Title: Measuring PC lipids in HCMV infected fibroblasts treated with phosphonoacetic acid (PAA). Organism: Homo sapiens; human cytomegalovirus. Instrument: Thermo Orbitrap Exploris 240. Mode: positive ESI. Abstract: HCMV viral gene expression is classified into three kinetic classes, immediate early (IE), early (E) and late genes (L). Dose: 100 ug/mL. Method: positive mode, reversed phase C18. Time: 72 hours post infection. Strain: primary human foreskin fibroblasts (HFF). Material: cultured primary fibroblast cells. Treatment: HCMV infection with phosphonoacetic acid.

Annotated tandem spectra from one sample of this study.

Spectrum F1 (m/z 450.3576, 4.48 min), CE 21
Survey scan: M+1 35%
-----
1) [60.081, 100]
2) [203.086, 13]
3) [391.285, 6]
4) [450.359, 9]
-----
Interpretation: Composition C27H48NO4+; not identified further. Estimated probability 0.97.

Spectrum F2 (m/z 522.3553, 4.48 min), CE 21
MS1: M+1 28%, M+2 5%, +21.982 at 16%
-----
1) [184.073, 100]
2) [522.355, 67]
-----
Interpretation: Composition C26H53NO7P+; not identified further. Likely class: Glycerophospholipids. Estimated probability 1.00.

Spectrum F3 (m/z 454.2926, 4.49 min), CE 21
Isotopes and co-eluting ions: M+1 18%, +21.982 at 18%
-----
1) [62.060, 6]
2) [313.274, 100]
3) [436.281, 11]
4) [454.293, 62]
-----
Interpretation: [M+H]+ of LPE 16:0, C21H44NO7P (rule-based lipid annotation).

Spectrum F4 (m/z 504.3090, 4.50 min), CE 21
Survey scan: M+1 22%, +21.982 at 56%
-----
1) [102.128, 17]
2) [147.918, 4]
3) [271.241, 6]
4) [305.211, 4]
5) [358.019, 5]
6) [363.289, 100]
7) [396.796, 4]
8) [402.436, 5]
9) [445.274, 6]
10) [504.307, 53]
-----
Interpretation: [M+H]+ of LPE 20:3, C25H46NO7P (rule-based lipid annotation).

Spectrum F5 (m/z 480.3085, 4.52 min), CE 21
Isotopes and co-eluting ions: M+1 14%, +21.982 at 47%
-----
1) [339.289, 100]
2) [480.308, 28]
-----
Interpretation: [M+H]+ of LPE 18:1, C23H46NO7P (rule-based lipid annotation).
